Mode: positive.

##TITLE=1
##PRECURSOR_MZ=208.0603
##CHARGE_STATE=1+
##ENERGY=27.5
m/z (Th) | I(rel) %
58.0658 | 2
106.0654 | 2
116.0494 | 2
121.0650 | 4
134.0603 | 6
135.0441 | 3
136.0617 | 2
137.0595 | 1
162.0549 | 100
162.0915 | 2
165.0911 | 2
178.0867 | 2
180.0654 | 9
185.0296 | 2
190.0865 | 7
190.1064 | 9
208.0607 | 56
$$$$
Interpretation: Composition C10H10NO4+; not identified further.
Peak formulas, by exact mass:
- 208.0607 C10H10NO4+ precursor
- 180.0654 C9H10NO3+ (CO lost)
- 162.0549 C9H8NO2+ (CH2O2 lost)
- 134.0603 C8H8NO+ (C2H2O3 lost)
- 121.0650 C8H9O+ (C2HNO3 lost)

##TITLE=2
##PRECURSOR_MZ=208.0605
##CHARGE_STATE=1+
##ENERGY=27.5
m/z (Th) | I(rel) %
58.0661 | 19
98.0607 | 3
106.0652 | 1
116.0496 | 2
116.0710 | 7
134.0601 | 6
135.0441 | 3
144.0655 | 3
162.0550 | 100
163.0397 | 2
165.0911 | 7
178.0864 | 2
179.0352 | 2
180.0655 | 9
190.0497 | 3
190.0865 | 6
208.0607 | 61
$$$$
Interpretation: Composition C10H10NO4+; not identified further.
Peak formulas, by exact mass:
- 208.0607 C10H10NO4+ precursor
- 180.0655 C9H10NO3+ (CO lost)
- 162.0550 C9H8NO2+ (CH2O2 lost)
- 134.0601 C8H8NO+ (C2H2O3 lost)

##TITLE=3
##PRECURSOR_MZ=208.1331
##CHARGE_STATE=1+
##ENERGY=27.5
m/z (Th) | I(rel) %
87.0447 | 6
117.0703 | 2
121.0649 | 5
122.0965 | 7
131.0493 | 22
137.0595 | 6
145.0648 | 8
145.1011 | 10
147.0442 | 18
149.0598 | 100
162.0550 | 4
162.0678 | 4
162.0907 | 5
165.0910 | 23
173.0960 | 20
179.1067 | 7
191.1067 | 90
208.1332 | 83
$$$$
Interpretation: Composition C12H18NO2+; not identified further.
Peak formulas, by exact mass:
- 208.1332 C12H18NO2+ precursor
- 191.1067 C12H15O2+ (NH3 lost)
- 179.1067 C11H15O2+ (CH3N lost)
- 173.0960 C12H13O+ (H2O + NH3 lost)
- 165.0910 C10H13O2+ (C2H5N lost)
- 162.0907 C10H12NO+ (C2H6O lost)
- 149.0598 C9H9O2+ (C3H9N lost)
- 145.1011 C11H13+ (CH5NO2 lost)
- 145.0648 C10H9O+ (C2H9NO lost)
- 137.0595 C8H9O2+ (C4H9N lost)
- 131.0493 C9H7O+ (C3H11NO lost)
- 122.0965 C8H12N+ (C4H6O2 lost)
- 121.0649 C8H9O+ (C4H9NO lost)
- 87.0447 C4H7O2+ (C8H11N lost)

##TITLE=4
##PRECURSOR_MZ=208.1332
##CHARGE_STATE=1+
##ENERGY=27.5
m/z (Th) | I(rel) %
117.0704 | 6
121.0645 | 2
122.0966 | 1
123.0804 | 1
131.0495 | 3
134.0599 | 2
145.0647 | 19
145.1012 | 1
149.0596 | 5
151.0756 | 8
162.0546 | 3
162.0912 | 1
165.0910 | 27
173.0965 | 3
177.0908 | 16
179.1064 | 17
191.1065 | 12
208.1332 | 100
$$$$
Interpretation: Composition C12H18NO2+; not identified further. Class: Tetrahydroisoquinolines.
Peak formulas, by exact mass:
- 208.1332 C12H18NO2+ precursor
- 191.1065 C12H15O2+ (NH3 lost)
- 179.1064 C11H15O2+ (CH3N lost)
- 177.0908 C11H13O2+ (CH5N lost)
- 173.0965 C12H13O+ (H2O + NH3 lost)
- 165.0910 C10H13O2+ (C2H5N lost)
- 162.0912 C10H12NO+ (C2H6O lost)
- 151.0756 C9H11O2+ (C3H7N lost)
- 149.0596 C9H9O2+ (C3H9N lost)
- 145.1012 C11H13+ (CH5NO2 lost)
- 145.0647 C10H9O+ (C2H9NO lost)
- 134.0599 C8H8NO+ (C4H10O lost)
- 131.0495 C9H7O+ (C3H11NO lost)
- 123.0804 C8H11O+ (C4H7NO lost)
- 122.0966 C8H12N+ (C4H6O2 lost)
- 121.0645 C8H9O+ (C4H9NO lost)
- 117.0704 C9H9+ (C3H9NO2 lost)

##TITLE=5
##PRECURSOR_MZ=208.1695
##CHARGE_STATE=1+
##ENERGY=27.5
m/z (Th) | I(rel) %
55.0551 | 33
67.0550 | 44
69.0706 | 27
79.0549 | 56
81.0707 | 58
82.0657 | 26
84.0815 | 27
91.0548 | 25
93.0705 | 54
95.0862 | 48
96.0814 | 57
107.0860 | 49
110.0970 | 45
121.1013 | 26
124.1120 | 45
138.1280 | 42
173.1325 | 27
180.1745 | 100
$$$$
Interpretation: Composition C13H22NO+; not identified further.
Peak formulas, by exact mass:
- 180.1745 C12H22N+ (CO lost)
- 173.1325 C13H17+ (H2O + NH3 lost)
- 138.1280 C9H16N+ (C4H6O lost)
- 124.1120 C8H14N+ (C5H8O lost)
- 121.1013 C9H13+ (C4H9NO lost)
- 110.0970 C7H12N+ (C6H10O lost)
- 107.0860 C8H11+ (C5H11NO lost)
- 96.0814 C6H10N+ (C7H12O lost)
- 95.0862 C7H11+ (C6H11NO lost)
- 93.0705 C7H9+ (C6H13NO lost)
- 91.0548 C7H7+ (C6H15NO lost)
- 84.0815 C5H10N+ (C8H12O lost)
- 82.0657 C5H8N+ (C8H14O lost)
- 81.0707 C6H9+ (C7H13NO lost)
- 79.0549 C6H7+ (C7H15NO lost)
- 69.0706 C5H9+ (C8H13NO lost)
- 67.0550 C5H7+ (C8H15NO lost)
- 55.0551 C4H7+ (C9H15NO lost)

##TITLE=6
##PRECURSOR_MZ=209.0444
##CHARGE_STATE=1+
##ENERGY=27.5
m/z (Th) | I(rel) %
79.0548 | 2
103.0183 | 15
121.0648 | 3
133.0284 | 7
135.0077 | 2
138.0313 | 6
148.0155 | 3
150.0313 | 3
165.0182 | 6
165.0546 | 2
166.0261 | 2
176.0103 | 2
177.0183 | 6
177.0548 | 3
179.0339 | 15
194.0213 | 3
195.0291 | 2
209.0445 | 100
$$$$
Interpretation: Composition C10H9O5+; not identified further.
Peak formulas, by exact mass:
- 209.0445 C10H9O5+ precursor
- 195.0291 C9H7O5+ (CH2 lost)
- 194.0213 C9H6O5+•
- 179.0339 C9H7O4+ (CH2O lost)
- 177.0183 C9H5O4+ (CH4O lost)
- 166.0261 C8H6O4+•
- 165.0546 C9H9O3+ (CO2 lost)
- 165.0182 C8H5O4+ (C2H4O lost)
- 150.0313 C8H6O3+•
- 138.0313 C7H6O3+•
- 133.0284 C8H5O2+ (C2H4O3 lost)
- 121.0648 C8H9O+ (C2O4 lost)
- 79.0548 C6H7+ (C4H2O5 lost)

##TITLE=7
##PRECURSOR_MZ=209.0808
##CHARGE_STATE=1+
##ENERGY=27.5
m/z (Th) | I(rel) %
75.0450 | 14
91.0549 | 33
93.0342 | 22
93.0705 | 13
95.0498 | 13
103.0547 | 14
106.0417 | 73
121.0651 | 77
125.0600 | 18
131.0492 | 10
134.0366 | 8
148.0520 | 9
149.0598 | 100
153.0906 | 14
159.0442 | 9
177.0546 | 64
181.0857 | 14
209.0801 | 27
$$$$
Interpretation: Composition C11H13O4+; not identified further.
Peak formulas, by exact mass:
- 209.0801 C11H13O4+ precursor
- 181.0857 C10H13O3+ (CO lost)
- 177.0546 C10H9O3+ (CH4O lost)
- 159.0442 C10H7O2+ (CH6O2 lost)
- 153.0906 C9H13O2+ (C2O2 lost)
- 149.0598 C9H9O2+ (C2H4O2 lost)
- 131.0492 C9H7O+ (C2H6O3 lost)
- 125.0600 C7H9O2+ (C4H4O2 lost)
- 121.0651 C8H9O+ (C3H4O3 lost)
- 106.0417 C7H6O+•
- 103.0547 C8H7+ (C3H6O4 lost)
- 95.0498 C6H7O+ (C5H6O3 lost)
- 93.0705 C7H9+ (C4H4O4 lost)
- 93.0342 C6H5O+ (C5H8O3 lost)
- 91.0549 C7H7+ (C4H6O4 lost)
- 75.0450 C3H7O2+ (C8H6O2 lost)

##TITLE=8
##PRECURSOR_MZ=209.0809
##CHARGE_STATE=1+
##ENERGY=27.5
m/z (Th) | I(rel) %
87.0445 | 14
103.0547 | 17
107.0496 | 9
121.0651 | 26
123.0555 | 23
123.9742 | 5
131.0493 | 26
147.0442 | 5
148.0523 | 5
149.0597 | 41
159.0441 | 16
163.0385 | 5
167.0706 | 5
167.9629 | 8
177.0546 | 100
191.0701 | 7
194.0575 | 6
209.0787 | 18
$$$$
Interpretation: Composition C11H13O4+; not identified further.
Peak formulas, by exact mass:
- 209.0787 C11H13O4+ precursor
- 191.0701 C11H11O3+ (H2O lost)
- 177.0546 C10H9O3+ (CH4O lost)
- 167.0706 C9H11O3+ (C2H2O lost)
- 163.0385 C9H7O3+ (C2H6O lost)
- 159.0441 C10H7O2+ (CH6O2 lost)
- 149.0597 C9H9O2+ (C2H4O2 lost)
- 147.0442 C9H7O2+ (C2H6O2 lost)
- 131.0493 C9H7O+ (C2H6O3 lost)
- 121.0651 C8H9O+ (C3H4O3 lost)
- 107.0496 C7H7O+ (C4H6O3 lost)
- 103.0547 C8H7+ (C3H6O4 lost)
- 87.0445 C4H7O2+ (C7H6O2 lost)

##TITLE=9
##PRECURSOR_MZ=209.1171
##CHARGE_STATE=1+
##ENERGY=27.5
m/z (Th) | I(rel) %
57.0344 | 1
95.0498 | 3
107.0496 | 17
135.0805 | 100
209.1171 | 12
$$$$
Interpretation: Composition C12H17O3+; not identified further.
Peak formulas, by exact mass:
- 209.1171 C12H17O3+ precursor
- 135.0805 C9H11O+ (C3H6O2 lost)
- 107.0496 C7H7O+ (C5H10O2 lost)

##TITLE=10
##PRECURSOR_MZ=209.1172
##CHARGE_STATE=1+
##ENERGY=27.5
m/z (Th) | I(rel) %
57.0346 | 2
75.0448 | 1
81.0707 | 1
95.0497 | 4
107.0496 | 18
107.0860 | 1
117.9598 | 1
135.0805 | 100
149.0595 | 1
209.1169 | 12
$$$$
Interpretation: Composition C12H17O3+; not identified further.
Peak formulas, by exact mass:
- 209.1169 C12H17O3+ precursor
- 135.0805 C9H11O+ (C3H6O2 lost)
- 107.0496 C7H7O+ (C5H10O2 lost)

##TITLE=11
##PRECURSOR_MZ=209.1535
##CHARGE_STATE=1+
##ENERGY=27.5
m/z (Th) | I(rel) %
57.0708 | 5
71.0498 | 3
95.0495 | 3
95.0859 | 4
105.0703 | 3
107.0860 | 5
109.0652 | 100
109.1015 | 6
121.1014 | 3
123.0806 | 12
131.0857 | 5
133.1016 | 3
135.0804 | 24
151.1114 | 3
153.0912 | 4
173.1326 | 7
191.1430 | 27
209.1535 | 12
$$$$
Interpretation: C13H21O2+; most likely C13H20O2 as [M+H]+. No structure assigned.
Peak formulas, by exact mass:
- 209.1535 C13H21O2+ precursor
- 191.1430 C13H19O+ (H2O lost)
- 173.1326 C13H17+ (2 H2O lost)
- 135.0804 C9H11O+ (C4H10O lost)
- 131.0857 C10H11+ (C3H10O2 lost)
- 123.0806 C8H11O+ (C5H10O lost)
- 109.1015 C8H13+ (C5H8O2 lost)
- 109.0652 C7H9O+ (C6H12O lost)
- 107.0860 C8H11+ (C5H10O2 lost)
- 57.0708 C4H9+ (C9H12O2 lost)

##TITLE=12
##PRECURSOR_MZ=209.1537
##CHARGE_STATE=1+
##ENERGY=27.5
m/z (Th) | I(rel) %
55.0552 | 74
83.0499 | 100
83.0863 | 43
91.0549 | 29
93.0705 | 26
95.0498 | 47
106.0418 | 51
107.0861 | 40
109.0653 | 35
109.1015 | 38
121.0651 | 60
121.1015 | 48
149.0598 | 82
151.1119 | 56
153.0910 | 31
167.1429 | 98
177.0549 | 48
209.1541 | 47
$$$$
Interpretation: Composition C13H21O2+; not identified further.
Peak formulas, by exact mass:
- 209.1541 C13H21O2+ precursor
- 167.1429 C11H19O+ (C2H2O lost)
- 153.0910 C9H13O2+ (C4H8 lost)
- 151.1119 C10H15O+ (C3H6O lost)
- 121.1015 C9H13+ (C4H8O2 lost)
- 121.0651 C8H9O+ (C5H12O lost)
- 109.1015 C8H13+ (C5H8O2 lost)
- 109.0653 C7H9O+ (C6H12O lost)
- 107.0861 C8H11+ (C5H10O2 lost)
- 106.0418 C7H6O+•
- 95.0498 C6H7O+ (C7H14O lost)
- 93.0705 C7H9+ (C6H12O2 lost)
- 91.0549 C7H7+ (C6H14O2 lost)
- 83.0863 C6H11+ (C7H10O2 lost)
- 83.0499 C5H7O+ (C8H14O lost)
- 55.0552 C4H7+ (C9H14O2 lost)

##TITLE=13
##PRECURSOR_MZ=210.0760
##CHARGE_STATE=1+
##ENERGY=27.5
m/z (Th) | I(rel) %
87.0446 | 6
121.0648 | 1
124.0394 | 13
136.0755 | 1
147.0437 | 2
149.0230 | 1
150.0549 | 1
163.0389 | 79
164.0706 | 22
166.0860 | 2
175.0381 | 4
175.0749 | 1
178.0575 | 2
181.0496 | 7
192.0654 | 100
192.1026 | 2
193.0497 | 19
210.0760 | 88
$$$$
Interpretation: Composition C10H12NO4+; not identified further.
Peak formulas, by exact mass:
- 210.0760 C10H12NO4+ precursor
- 193.0497 C10H9O4+ (NH3 lost)
- 192.0654 C10H10NO3+ (H2O lost)
- 181.0496 C9H9O4+ (CH3N lost)
- 175.0381 C10H7O3+ (H2O + NH3 lost)
- 164.0706 C9H10NO2+ (CH2O2 lost)
- 163.0389 C9H7O3+ (CH5NO lost)
- 124.0394 C6H6NO2+ (C4H6O2 lost)
- 87.0446 C4H7O2+ (C6H5NO2 lost)

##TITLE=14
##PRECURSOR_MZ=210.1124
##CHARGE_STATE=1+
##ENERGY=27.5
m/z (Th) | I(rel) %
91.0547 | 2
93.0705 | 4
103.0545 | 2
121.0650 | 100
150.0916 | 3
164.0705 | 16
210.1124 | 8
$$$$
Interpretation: C11H16NO3+; most likely C11H15NO3 as [M+H]+. No structure assigned.
Peak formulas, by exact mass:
- 210.1124 C11H16NO3+ precursor
- 164.0705 C9H10NO2+ (C2H6O lost)
- 121.0650 C8H9O+ (C3H7NO2 lost)
- 93.0705 C7H9+ (C4H7NO3 lost)

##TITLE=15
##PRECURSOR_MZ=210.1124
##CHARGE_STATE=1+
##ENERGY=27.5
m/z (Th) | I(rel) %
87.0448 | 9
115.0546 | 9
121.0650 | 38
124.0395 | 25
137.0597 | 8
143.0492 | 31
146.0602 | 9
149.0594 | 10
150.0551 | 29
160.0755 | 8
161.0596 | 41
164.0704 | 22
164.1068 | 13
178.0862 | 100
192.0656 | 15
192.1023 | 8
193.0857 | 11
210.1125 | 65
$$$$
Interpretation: C11H16NO3+; most likely C11H15NO3 as [M+H]+. No structure assigned.
Peak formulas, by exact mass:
- 210.1125 C11H16NO3+ precursor
- 193.0857 C11H13O3+ (NH3 lost)
- 192.1023 C11H14NO2+ (H2O lost)
- 178.0862 C10H12NO2+ (CH4O lost)
- 164.1068 C10H14NO+ (CH2O2 lost)
- 164.0704 C9H10NO2+ (C2H6O lost)
- 161.0596 C10H9O2+ (CH7NO lost)
- 160.0755 C10H10NO+ (CH6O2 lost)
- 150.0551 C8H8NO2+ (C3H8O lost)
- 149.0594 C9H9O2+ (C2H7NO lost)
- 146.0602 C9H8NO+ (C2H8O2 lost)
- 143.0492 C10H7O+ (CH9NO2 lost)
- 137.0597 C8H9O2+ (C3H7NO lost)
- 124.0395 C6H6NO2+ (C5H10O lost)
- 121.0650 C8H9O+ (C3H7NO2 lost)
- 115.0546 C9H7+ (C2H9NO3 lost)
- 87.0448 C4H7O2+ (C7H9NO lost)
Structure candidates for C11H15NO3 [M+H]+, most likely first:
- 2-[2-(4-hydroxyphenyl)ethylamino]propanoic acid, CC(NCCc1ccc(O)cc1)C(=O)O (in silico) 19%
- other 81%

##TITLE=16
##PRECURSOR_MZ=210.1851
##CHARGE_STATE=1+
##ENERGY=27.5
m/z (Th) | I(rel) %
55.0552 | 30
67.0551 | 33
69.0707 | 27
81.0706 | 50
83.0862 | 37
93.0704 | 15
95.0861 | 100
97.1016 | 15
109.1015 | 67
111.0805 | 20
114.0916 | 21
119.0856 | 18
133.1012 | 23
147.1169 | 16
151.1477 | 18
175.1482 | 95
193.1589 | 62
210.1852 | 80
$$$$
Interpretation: Composition C13H24NO+; not identified further.
Peak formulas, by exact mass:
- 210.1852 C13H24NO+ precursor
- 193.1589 C13H21O+ (NH3 lost)
- 175.1482 C13H19+ (H2O + NH3 lost)
- 151.1477 C11H19+ (C2H5NO lost)
- 147.1169 C11H15+ (C2H9NO lost)
- 133.1012 C10H13+ (C3H11NO lost)
- 114.0916 C6H12NO+ (C7H12 lost)
- 111.0805 C7H11O+ (C6H13N lost)
- 109.1015 C8H13+ (C5H11NO lost)
- 97.1016 C7H13+ (C6H11NO lost)
- 95.0861 C7H11+ (C6H13NO lost)
- 93.0704 C7H9+ (C6H15NO lost)
- 83.0862 C6H11+ (C7H13NO lost)
- 81.0706 C6H9+ (C7H15NO lost)
- 69.0707 C5H9+ (C8H15NO lost)
- 67.0551 C5H7+ (C8H17NO lost)
- 55.0552 C4H7+ (C9H17NO lost)

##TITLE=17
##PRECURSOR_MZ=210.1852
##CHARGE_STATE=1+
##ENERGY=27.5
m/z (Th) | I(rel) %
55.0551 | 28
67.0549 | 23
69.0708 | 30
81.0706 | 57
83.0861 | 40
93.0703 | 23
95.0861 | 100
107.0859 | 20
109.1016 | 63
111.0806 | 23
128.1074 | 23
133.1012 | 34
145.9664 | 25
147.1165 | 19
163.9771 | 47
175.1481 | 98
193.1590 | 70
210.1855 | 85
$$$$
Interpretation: Composition C13H24NO+; not identified further.
Peak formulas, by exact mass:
- 210.1855 C13H24NO+ precursor
- 193.1590 C13H21O+ (NH3 lost)
- 175.1481 C13H19+ (H2O + NH3 lost)
- 147.1165 C11H15+ (C2H9NO lost)
- 133.1012 C10H13+ (C3H11NO lost)
- 128.1074 C7H14NO+ (C6H10 lost)
- 111.0806 C7H11O+ (C6H13N lost)
- 109.1016 C8H13+ (C5H11NO lost)
- 107.0859 C8H11+ (C5H13NO lost)
- 95.0861 C7H11+ (C6H13NO lost)
- 93.0703 C7H9+ (C6H15NO lost)
- 83.0861 C6H11+ (C7H13NO lost)
- 81.0706 C6H9+ (C7H15NO lost)
- 69.0708 C5H9+ (C8H15NO lost)
- 67.0549 C5H7+ (C8H17NO lost)
- 55.0551 C4H7+ (C9H17NO lost)

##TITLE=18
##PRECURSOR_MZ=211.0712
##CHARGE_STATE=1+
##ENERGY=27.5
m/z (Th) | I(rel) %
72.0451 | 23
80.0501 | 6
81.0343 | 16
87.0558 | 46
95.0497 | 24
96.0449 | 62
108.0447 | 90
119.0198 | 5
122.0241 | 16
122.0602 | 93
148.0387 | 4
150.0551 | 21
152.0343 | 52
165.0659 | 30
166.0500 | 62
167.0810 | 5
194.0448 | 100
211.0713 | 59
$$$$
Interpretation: Composition C9H11N2O4+; not identified further.
Peak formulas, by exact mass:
- 211.0713 C9H11N2O4+ precursor
- 194.0448 C9H8NO4+ (NH3 lost)
- 167.0810 C8H11N2O2+ (CO2 lost)
- 166.0500 C8H8NO3+ (CH3NO lost)
- 165.0659 C8H9N2O2+ (CH2O2 lost)
- 152.0343 C7H6NO3+ (C2H5NO lost)
- 150.0551 C8H8NO2+ (CH3NO2 lost)
- 148.0387 C8H6NO2+ (CH5NO2 lost)
- 122.0602 C7H8NO+ (C2H3NO3 lost)
- 122.0241 C6H4NO2+ (C3H7NO2 lost)
- 108.0447 C6H6NO+ (C3H5NO3 lost)
- 96.0449 C5H6NO+ (C4H5NO3 lost)
- 95.0497 C6H7O+ (C3H4N2O3 lost)
- 87.0558 C3H7N2O+ (C6H4O3 lost)
- 81.0343 C5H5O+ (C4H6N2O3 lost)
- 80.0501 C5H6N+ (C4H5NO4 lost)
- 72.0451 C3H6NO+ (C6H5NO3 lost)

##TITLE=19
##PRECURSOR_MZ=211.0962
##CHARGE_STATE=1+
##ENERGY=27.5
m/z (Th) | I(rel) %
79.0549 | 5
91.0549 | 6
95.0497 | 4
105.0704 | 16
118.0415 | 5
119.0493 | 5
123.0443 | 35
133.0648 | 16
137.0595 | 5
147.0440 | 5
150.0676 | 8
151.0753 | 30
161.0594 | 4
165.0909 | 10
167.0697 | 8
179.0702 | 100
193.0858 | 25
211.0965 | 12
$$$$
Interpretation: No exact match. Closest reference: 2-(2-acetyl-3-hydroxy-5-methoxyphenyl)acetic acid, COc1cc(O)c(C(C)=O)c(CC(=O)O)c1 ([M+H]+ 225.0757), shifted by -13.9793 (+H2 -O). That gives C11H14O4 ([M+H]+). The link is tentative.
Peak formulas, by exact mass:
- 211.0965 C11H15O4+ precursor
- 193.0858 C11H13O3+ (H2O lost)
- 179.0702 C10H11O3+ (CH4O lost)
- 165.0909 C10H13O2+ (CH2O2 lost)
- 161.0594 C10H9O2+ (CH6O2 lost)
- 151.0753 C9H11O2+ (C2H4O2 lost)
- 147.0440 C9H7O2+ (C2H8O2 lost)
- 137.0595 C8H9O2+ (C3H6O2 lost)
- 133.0648 C9H9O+ (C2H6O3 lost)
- 123.0443 C7H7O2+ (C4H8O2 lost)
- 119.0493 C8H7O+ (C3H8O3 lost)
- 105.0704 C8H9+ (C3H6O4 lost)
- 95.0497 C6H7O+ (C5H8O3 lost)
- 91.0549 C7H7+ (C4H8O4 lost)
- 79.0549 C6H7+ (C5H8O4 lost)

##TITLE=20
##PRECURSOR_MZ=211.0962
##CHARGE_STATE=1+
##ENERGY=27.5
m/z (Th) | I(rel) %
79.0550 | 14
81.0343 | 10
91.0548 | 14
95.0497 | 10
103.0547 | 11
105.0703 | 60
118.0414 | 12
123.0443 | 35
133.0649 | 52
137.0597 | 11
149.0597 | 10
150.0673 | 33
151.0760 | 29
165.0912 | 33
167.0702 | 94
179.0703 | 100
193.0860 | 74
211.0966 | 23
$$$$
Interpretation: Composition C11H15O4+; not identified further.
Peak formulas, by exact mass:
- 211.0966 C11H15O4+ precursor
- 193.0860 C11H13O3+ (H2O lost)
- 179.0703 C10H11O3+ (CH4O lost)
- 167.0702 C9H11O3+ (C2H4O lost)
- 165.0912 C10H13O2+ (CH2O2 lost)
- 151.0760 C9H11O2+ (C2H4O2 lost)
- 150.0673 C9H10O2+•
- 149.0597 C9H9O2+ (C2H6O2 lost)
- 137.0597 C8H9O2+ (C3H6O2 lost)
- 133.0649 C9H9O+ (C2H6O3 lost)
- 123.0443 C7H7O2+ (C4H8O2 lost)
- 118.0414 C8H6O+•
- 105.0703 C8H9+ (C3H6O4 lost)
- 103.0547 C8H7+ (C3H8O4 lost)
- 95.0497 C6H7O+ (C5H8O3 lost)
- 91.0548 C7H7+ (C4H8O4 lost)
- 81.0343 C5H5O+ (C6H10O3 lost)
- 79.0550 C6H7+ (C5H8O4 lost)

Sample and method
Species named by the depositors: Coptis chinensis
Instrument: Q Exactive
Study: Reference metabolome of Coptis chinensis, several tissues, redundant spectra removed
